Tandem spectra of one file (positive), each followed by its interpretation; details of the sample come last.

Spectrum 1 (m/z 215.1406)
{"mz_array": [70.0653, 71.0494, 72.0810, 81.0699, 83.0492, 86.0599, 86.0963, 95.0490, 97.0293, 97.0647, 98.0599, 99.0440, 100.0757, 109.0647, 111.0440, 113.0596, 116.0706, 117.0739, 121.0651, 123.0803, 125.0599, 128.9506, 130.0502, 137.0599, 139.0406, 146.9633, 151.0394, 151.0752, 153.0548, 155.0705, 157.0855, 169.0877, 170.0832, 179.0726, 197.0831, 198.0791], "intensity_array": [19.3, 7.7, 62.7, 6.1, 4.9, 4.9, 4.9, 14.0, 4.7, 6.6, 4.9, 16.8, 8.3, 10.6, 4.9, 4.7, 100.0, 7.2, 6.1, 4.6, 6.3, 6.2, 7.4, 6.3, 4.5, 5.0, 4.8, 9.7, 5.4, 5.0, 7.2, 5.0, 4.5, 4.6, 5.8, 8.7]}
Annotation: Likely formula C10H18N2O3 ([M+H]+, ion C10H19N2O3+). tR 27 s.
Annotated peaks: 70.0653 = C4H8N+; 71.0494 = C4H7O+; 72.0810 = C4H10N+; 81.0699 = C6H9+; 83.0492 = C5H7O+; 86.0599 = C4H8NO+; 86.0963 = C5H12N+; 95.0490 = C6H7O+; 97.0293 = C5H5O2+; 97.0647 = C6H9O+; 98.0599 = C5H8NO+; 99.0440 = C5H7O2+; 100.0757 = C5H10NO+; 109.0647 = C7H9O+; 111.0440 = C6H7O2+; 113.0596 = C6H9O2+; 116.0706 = C5H10NO2+ (loss of C5H9NO); 121.0651 = C8H9O+ (loss of C2H10N2O2); 125.0599 = C7H9O2+ (loss of C3H10N2O); 130.0502 = C5H8NO3+ (loss of C5H11N); 137.0599 = C8H9O2+ (loss of C2H10N2O); 151.0752 = C9H11O2+ (loss of CH8N2O); 155.0705 = C8H11O3+ (loss of C2H8N2); 157.0855 = C8H13O3+ (loss of C2H6N2)

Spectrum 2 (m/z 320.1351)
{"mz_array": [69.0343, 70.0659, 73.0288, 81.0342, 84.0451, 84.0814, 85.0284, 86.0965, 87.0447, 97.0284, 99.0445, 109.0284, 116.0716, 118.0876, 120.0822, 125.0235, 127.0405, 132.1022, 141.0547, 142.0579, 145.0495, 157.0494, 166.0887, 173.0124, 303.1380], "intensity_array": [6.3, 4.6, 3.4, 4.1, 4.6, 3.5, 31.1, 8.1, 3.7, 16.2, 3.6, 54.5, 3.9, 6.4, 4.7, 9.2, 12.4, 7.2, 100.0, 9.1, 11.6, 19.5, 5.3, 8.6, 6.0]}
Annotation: Likely formula C13H18O8 ([M+NH4]+, ion C13H22NO8+). tR 27 s.
Possible structures for C13H18O8 [M+NH4]+ (probability): Methoxybenzenediol + O-Hex, COc1cc(O)ccc1OC1OC(CO)C(O)C(O)C1O, p=26%; COc1cc(O)cc(OC2OC(CO)C(O)C(O)C2O)c1, p=13%; Tachioside, COc1cc(OC2OC(CO)C(O)C(O)C2O)ccc1O, p=12%; COc1ccc(O)c(OC2OC(CO)C(O)C(O)C2O)c1, p=7%; COc1c(O)cccc1OC1OC(CO)C(O)C(O)C1O, p=6%; not listed, p=36%
Annotated peaks: 69.0343 = C4H5O+; 81.0342 = C5H5O+; 85.0284 = C4H5O2+; 97.0284 = C5H5O2+; 109.0284 = C6H5O2+; 125.0235 = C6H5O3+; 127.0405 = C6H7O3+; 141.0547 = C7H9O3+; 145.0495 = C6H9O4+; 157.0494 = C7H9O4+

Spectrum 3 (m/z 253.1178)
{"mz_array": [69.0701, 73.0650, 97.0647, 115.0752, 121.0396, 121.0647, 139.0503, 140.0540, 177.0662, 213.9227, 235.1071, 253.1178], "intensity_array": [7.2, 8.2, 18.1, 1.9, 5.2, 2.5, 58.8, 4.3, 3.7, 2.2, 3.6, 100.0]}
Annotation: Likely formula C12H16N2O4 ([M+H]+, ion C12H17N2O4+). tR 27 s.
Annotated peaks: 69.0701 = C5H9+; 73.0650 = C4H9O+; 97.0647 = C6H9O+; 121.0396 = C6H5N2O+; 121.0647 = C8H9O+; 139.0503 = C6H7N2O2+; 177.0662 = C9H9N2O2+ (loss of C3H8O2); 235.1071 = C12H15N2O3+ (loss of H2O); 253.1178 = C12H17N2O4+ (precursor)

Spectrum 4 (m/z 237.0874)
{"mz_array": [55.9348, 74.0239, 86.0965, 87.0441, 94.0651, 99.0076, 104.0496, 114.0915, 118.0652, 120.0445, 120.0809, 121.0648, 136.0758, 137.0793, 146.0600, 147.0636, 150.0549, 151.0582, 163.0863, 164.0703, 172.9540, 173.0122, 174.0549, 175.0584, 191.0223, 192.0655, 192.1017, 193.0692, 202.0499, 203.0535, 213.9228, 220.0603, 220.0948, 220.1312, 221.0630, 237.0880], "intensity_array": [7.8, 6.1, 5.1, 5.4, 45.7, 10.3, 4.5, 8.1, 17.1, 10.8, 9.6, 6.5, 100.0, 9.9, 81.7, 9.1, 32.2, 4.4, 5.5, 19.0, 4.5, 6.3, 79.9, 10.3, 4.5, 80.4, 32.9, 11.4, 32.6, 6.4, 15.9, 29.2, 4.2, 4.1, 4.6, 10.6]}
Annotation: The ion is C11H13N2O4+. May be an in-source fragment. tR 28 s.
Annotated peaks: 74.0239 = C2H4NO2+; 87.0441 = C4H7O2+; 94.0651 = C6H8N+; 99.0076 = C4H3O3+; 104.0496 = C7H6N+; 118.0652 = C8H8N+; 120.0445 = C7H6NO+; 120.0809 = C8H10N+; 121.0648 = C8H9O+; 136.0758 = C8H10NO+; 146.0600 = C9H8NO+ (loss of C2H5NO3); 150.0549 = C8H8NO2+ (loss of C3H5NO2); 163.0863 = C9H11N2O+ (loss of C2H2O3); 164.0703 = C9H10NO2+ (loss of C2H3NO2); 174.0549 = C10H8NO2+ (loss of CH5NO2); 192.0655 = C10H10NO3+ (loss of CH3NO); 202.0499 = C11H8NO3+ (loss of H2O + NH3); 220.0603 = C11H10NO4+ (loss of NH3); 237.0880 = C11H13N2O4+ (precursor)

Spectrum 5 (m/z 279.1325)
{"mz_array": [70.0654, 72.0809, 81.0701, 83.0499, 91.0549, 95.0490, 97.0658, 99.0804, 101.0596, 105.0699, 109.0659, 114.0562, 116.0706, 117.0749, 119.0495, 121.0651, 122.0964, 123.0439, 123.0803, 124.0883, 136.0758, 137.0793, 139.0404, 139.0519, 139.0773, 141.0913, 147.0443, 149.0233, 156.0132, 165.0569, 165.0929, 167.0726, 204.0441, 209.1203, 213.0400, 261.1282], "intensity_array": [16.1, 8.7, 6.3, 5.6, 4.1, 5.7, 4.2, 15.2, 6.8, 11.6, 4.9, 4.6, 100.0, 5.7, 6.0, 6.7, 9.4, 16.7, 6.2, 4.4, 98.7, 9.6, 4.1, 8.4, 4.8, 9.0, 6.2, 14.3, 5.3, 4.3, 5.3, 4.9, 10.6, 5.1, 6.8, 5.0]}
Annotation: Tentative: tyrosyl-proline (C14H18N2O4, [M+H]+), c1(O)ccc(CC(N)C(=O)N2CCCC2C(=O)O)cc1, or a close isomer. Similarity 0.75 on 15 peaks. tR 32 s.
Annotated peaks: 70.0654 = C4H8N+; 72.0809 = C4H10N+; 91.0549 = C7H7+; 114.0562 = C5H8NO2+; 116.0706 = C5H10NO2+; 119.0495 = C8H7O+; 121.0651 = C8H9O+; 136.0758 = C8H10NO+; 147.0443 = C9H7O2+; 149.0233 = C8H5O3+

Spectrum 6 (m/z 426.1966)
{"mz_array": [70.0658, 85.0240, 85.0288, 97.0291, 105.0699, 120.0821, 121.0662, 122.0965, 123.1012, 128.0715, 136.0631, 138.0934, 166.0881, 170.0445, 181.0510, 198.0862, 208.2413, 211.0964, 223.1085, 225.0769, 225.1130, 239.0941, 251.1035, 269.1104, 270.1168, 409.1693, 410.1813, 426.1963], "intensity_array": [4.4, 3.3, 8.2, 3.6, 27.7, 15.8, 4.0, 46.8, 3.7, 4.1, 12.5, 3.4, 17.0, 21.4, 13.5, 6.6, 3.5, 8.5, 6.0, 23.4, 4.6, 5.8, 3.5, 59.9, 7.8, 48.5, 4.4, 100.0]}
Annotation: Likely formula C16H29N5O7 ([M+Na]+, ion C16H29N5NaO7+). Another ion of the same compound would help confirm this. tR 33 s.
Annotated peaks: 70.0658 = C4H8N+; 85.0288 = C4H5O2+; 97.0291 = C5H5O2+; 105.0699 = C8H9+; 120.0821 = C8H10N+; 121.0662 = C8H9O+; 122.0965 = C8H12N+; 128.0715 = C6H10NO2+; 409.1693 = C16H26N4NaO7+ (loss of NH3); 426.1963 = C16H29N5NaO7+ (precursor)

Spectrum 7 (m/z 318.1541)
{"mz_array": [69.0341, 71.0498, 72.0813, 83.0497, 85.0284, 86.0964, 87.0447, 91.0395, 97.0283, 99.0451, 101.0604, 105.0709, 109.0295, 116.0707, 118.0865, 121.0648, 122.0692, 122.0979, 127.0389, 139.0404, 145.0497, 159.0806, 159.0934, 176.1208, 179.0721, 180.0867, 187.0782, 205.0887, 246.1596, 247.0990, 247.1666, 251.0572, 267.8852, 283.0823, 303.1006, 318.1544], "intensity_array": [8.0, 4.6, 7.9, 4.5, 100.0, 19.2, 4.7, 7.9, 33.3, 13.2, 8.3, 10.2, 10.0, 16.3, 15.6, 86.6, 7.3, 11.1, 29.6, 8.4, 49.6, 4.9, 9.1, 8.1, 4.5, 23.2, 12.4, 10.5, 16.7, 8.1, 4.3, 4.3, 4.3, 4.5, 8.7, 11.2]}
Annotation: The ion is C14H24NO7+. tR 34 s.
Annotated peaks: 69.0341 = C4H5O+; 71.0498 = C4H7O+; 83.0497 = C5H7O+; 85.0284 = C4H5O2+; 87.0447 = C4H7O2+; 91.0395 = C3H7O3+; 97.0283 = C5H5O2+; 99.0451 = C5H7O2+; 101.0604 = C5H9O2+; 105.0709 = C8H9+; 109.0295 = C6H5O2+; 121.0648 = C8H9O+; 127.0389 = C6H7O3+; 139.0404 = C7H7O3+; 145.0497 = C6H9O4+; 159.0806 = C11H11O+; 180.0867 = C6H14NO5+; 247.0990 = C14H15O4+ (loss of H9NO3); 318.1544 = C14H24NO7+ (precursor)

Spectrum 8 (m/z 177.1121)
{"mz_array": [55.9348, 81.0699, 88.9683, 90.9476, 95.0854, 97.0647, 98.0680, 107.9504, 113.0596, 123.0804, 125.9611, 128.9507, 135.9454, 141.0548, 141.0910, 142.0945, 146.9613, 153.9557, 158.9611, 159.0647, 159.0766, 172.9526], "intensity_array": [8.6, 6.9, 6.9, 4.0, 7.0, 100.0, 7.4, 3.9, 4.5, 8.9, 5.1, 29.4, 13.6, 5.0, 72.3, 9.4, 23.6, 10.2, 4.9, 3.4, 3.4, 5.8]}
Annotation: Likely formula C8H16O4 ([M+H]+, ion C8H17O4+). tR 35 s.
Possible structures for C8H16O4 [M+H]+ (probability): CC(O)C1(O)CCC(O)OC1C (in silico), p=18%; 2,3-Dihydropyrenophorolic acid, CC(O)CCC(O)CCC(=O)O, p=4%; not listed, p=78%
Annotated peaks: 81.0699 = C6H9+ (loss of C2H8O4); 95.0854 = C7H11+ (loss of CH6O4); 97.0647 = C6H9O+ (loss of C2H8O3); 113.0596 = C6H9O2+ (loss of C2H8O2); 141.0910 = C8H13O2+ (loss of 2 H2O)

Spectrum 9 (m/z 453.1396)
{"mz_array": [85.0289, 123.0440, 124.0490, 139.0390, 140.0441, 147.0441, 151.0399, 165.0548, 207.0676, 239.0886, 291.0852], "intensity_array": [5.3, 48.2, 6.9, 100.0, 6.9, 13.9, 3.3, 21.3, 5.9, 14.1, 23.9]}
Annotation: Likely formula C21H24O11 ([M+H]+, ion C21H25O11+). tR 36 s.
Possible structures for C21H24O11 [M+H]+ (probability): Catechin 7-O-glucopyranoside, OCC1OC(Oc2cc(O)c3c(c2)OC(c2ccc(O)c(O)c2)C(O)C3)C(O)C(O)C1O, p=50%; Catechin-5-O-glucoside, OCC1OC(Oc2cc(O)cc3c2CC(O)C(c2ccc(O)c(O)c2)O3)C(O)C(O)C1O, p=17%; Catechin 4'-O-glucopyranoside, OCC1OC(Oc2ccc(C3Oc4cc(O)cc(O)c4CC3O)cc2O)C(O)C(O)C1O, p=7%; Catechin 3'-glucoside, OCC1OC(Oc2cc(C3Oc4cc(O)cc(O)c4CC3O)ccc2O)C(O)C(O)C1O, p=5%; not listed, p=21%
Annotated peaks: 85.0289 = C4H5O2+; 123.0440 = C7H7O2+; 139.0390 = C7H7O3+; 147.0441 = C9H7O2+; 165.0548 = C9H9O3+; 291.0852 = C15H15O6+

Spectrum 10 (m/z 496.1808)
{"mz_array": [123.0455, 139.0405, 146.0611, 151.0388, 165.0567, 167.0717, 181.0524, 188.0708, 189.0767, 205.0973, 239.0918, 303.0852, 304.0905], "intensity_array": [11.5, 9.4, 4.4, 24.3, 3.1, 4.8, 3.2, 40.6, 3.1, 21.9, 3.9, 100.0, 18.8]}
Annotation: The ion is C23H30NO11+. tR 40 s.
Annotated peaks: 123.0455 = C7H7O2+; 139.0405 = C7H7O3+; 151.0388 = C8H7O3+; 167.0717 = C9H11O3+; 188.0708 = C11H10NO2+; 303.0852 = C16H15O6+

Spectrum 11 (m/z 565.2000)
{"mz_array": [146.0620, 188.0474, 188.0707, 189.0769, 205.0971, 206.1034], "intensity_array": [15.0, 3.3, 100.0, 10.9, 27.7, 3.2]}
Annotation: No confident match or formula. tR 42 s.

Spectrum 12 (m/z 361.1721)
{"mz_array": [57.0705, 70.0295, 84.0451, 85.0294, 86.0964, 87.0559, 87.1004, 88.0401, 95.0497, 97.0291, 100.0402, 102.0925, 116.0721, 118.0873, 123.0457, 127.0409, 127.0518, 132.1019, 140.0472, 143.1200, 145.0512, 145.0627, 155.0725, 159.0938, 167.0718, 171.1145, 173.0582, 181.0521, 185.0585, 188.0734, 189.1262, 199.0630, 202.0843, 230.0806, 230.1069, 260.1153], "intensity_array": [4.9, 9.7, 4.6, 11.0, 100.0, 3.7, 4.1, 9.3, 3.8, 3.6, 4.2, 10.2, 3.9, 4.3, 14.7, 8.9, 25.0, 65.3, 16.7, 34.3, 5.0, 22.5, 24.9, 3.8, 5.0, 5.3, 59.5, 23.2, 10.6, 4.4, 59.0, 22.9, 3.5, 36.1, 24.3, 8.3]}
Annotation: Likely formula C14H24N4O7 ([M+H]+, ion C14H25N4O7+). tR 42 s.
Annotated peaks: 57.0705 = C4H9+; 70.0295 = C3H4NO+; 84.0451 = C4H6NO+; 85.0294 = C4H5O2+; 86.0964 = C5H12N+; 88.0401 = C3H6NO2+; 100.0402 = C4H6NO2+; 102.0925 = C5H12NO+; 118.0873 = C5H12NO2+; 123.0457 = C7H7O2+; 127.0518 = C5H7N2O2+; 132.1019 = C6H14NO2+; 167.0718 = C9H11O3+; 171.1145 = C8H15N2O2+; 230.0806 = C13H12NO3+; 260.1153 = C11H18NO6+

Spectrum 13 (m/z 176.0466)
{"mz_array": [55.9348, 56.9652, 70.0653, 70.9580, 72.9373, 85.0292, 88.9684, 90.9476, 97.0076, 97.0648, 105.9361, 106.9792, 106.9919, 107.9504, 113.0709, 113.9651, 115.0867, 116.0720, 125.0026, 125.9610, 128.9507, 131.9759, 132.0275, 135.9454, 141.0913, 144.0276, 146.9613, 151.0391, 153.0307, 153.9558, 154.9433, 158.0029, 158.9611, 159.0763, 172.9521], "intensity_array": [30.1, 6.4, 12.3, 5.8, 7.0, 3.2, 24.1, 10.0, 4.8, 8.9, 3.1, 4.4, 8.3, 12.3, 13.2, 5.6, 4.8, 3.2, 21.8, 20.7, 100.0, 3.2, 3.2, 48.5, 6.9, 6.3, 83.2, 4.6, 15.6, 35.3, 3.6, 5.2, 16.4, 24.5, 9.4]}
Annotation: Unknown. tR 43 s.

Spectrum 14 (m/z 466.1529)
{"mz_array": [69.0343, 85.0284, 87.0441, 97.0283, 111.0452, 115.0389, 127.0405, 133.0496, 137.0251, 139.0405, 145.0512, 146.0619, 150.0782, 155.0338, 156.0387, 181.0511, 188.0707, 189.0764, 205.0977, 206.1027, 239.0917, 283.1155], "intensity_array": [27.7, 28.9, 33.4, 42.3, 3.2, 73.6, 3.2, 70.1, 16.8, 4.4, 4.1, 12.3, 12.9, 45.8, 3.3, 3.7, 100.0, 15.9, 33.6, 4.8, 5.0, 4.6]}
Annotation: The ion is C18H28NO13+. tR 45 s.
Annotated peaks: 69.0343 = C4H5O+; 85.0284 = C4H5O2+; 87.0441 = C4H7O2+; 97.0283 = C5H5O2+; 115.0389 = C5H7O3+; 133.0496 = C5H9O4+; 139.0405 = C7H7O3+; 155.0338 = C7H7O4+; 188.0707 = C11H10NO2+; 239.0917 = C12H15O5+; 283.1155 = C14H19O6+

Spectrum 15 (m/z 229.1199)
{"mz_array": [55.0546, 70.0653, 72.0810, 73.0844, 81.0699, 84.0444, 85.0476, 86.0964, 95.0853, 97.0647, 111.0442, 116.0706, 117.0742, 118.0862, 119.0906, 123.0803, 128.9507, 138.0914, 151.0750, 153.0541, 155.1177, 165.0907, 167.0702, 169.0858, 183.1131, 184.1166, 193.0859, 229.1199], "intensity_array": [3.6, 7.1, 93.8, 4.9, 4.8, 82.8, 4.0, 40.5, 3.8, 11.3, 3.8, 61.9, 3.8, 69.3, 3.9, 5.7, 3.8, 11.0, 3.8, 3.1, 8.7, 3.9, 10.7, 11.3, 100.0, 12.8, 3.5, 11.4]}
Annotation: Likely formula C10H16N2O4 ([M+H]+, ion C10H17N2O4+). tR 45 s.
Possible structures for C10H16N2O4 [M+H]+ (probability): Pyroglutamylvaline, CC(C)C(NC(=O)C1CCC(=O)N1)C(=O)O, p=14%; not listed, p=86%
Annotated peaks: 70.0653 = C4H8N+; 72.0810 = C4H10N+; 81.0699 = C6H9+; 84.0444 = C4H6NO+; 86.0964 = C5H12N+; 97.0647 = C6H9O+; 116.0706 = C5H10NO2+; 118.0862 = C5H12NO2+; 138.0914 = C8H12NO+ (loss of C2H5NO3); 155.1177 = C8H15N2O+ (loss of C2H2O3); 167.0702 = C9H11O3+ (loss of CH6N2O); 169.0858 = C9H13O3+ (loss of CH4N2O); 183.1131 = C9H15N2O2+ (loss of CH2O2); 229.1199 = C10H17N2O4+ (precursor)

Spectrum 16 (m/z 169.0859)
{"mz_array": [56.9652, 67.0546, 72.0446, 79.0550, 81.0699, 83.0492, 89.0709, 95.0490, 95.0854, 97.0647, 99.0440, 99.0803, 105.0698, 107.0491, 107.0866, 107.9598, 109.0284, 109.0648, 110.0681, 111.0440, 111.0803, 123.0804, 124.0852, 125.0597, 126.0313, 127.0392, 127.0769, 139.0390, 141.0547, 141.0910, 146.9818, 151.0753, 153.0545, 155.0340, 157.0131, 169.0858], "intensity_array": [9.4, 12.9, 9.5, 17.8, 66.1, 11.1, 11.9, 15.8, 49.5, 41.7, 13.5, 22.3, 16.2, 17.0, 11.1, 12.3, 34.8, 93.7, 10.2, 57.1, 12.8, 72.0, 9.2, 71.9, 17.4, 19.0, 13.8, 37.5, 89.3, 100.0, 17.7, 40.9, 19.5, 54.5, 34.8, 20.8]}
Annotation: The ion is C9H13O3+. tR 46 s.
Annotated peaks: 67.0546 = C5H7+; 79.0550 = C6H7+ (loss of C3H6O3); 81.0699 = C6H9+ (loss of C3H4O3); 83.0492 = C5H7O+ (loss of C4H6O2); 95.0490 = C6H7O+ (loss of C3H6O2); 95.0854 = C7H11+ (loss of C2H2O3); 97.0647 = C6H9O+ (loss of C3H4O2); 99.0440 = C5H7O2+ (loss of C4H6O); 99.0803 = C6H11O+ (loss of C3H2O2); 105.0698 = C8H9+ (loss of CH2O2 + H2O); 107.0491 = C7H7O+ (loss of C2H6O2); 107.0866 = C8H11+ (loss of CH2O3); 109.0284 = C6H5O2+ (loss of C3H8O); 109.0648 = C7H9O+ (loss of C2H4O2); 111.0440 = C6H7O2+ (loss of C3H6O); 111.0803 = C7H11O+ (loss of C2H2O2); 125.0597 = C7H9O2+ (loss of C2H4O); 127.0392 = C6H7O3+ (loss of C3H6); 127.0769 = C7H11O2+ (loss of C2H2O); 139.0390 = C7H7O3+ (loss of C2H6); 141.0547 = C7H9O3+ (loss of C2H4); 141.0910 = C8H13O2+ (loss of CO); 151.0753 = C9H11O2+ (loss of H2O); 153.0545 = C8H9O3+ (loss of CH4); 169.0858 = C9H13O3+ (precursor)

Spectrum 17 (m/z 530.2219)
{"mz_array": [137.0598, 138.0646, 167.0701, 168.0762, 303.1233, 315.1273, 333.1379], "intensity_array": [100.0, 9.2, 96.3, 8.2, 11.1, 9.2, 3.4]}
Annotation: Likely formula C24H32O12 ([M+NH4]+, ion C24H36NO12+). tR 59 s.
Annotated peaks: 137.0598 = C8H9O2+; 167.0701 = C9H11O3+; 303.1233 = C17H19O5+; 315.1273 = C11H23O10+

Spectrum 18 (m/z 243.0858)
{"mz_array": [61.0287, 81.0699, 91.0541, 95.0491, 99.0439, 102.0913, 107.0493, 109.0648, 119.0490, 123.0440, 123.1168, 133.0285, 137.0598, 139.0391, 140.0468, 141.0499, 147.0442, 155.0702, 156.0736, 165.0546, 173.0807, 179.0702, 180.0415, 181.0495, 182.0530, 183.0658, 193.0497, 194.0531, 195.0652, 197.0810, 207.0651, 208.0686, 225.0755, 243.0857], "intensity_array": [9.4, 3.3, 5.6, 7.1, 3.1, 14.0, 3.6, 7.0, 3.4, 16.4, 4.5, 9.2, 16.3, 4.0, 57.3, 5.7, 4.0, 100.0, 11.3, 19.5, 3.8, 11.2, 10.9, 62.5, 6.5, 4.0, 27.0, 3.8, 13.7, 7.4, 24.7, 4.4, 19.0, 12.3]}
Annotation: Likely formula C11H14O6 ([M+H]+, ion C11H15O6+). Class: Organooxygen compounds. tR 65 s.
Possible structures for C11H14O6 [M+H]+ (probability): 2,3-dihydroxy-1-(4-hydroxy-3,5-dimethoxyphenyl)propan-1-one, COc1cc(C(=O)C(O)CO)cc(OC)c1O, p=48%; methyl 2-hydroxy-2-(4-hydroxy-3,5-dimethoxyphenyl)acetate, COC(=O)C(O)c1cc(OC)c(O)c(OC)c1, p=4%; not listed, p=48%
Annotated peaks: 61.0287 = C2H5O2+; 91.0541 = C7H7+; 95.0491 = C6H7O+; 109.0648 = C7H9O+; 123.0440 = C7H7O2+; 133.0285 = C8H5O2+; 137.0598 = C8H9O2+; 147.0442 = C9H7O2+ (loss of C2H8O4); 155.0702 = C8H11O3+ (loss of C3H4O3); 165.0546 = C9H9O3+ (loss of C2H6O3); 179.0702 = C10H11O3+ (loss of CH2O2 + H2O); 181.0495 = C9H9O4+ (loss of C2H6O2); 193.0497 = C10H9O4+ (loss of CH6O2); 195.0652 = C10H11O4+ (loss of CH4O2); 197.0810 = C10H13O4+ (loss of CH2O2); 207.0651 = C11H11O4+ (loss of 2 H2O); 225.0755 = C11H13O5+ (loss of H2O); 243.0857 = C11H15O6+ (precursor)

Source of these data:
Organism or sample type: Homo sapiens
MS platform: Q Exactive
Preparation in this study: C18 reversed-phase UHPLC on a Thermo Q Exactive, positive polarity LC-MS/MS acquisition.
Material: feces
Method: C18 RP-UHPLC, positive mode, Q Exactive
Project: ONR HumanStudy
Keywords: Sleep
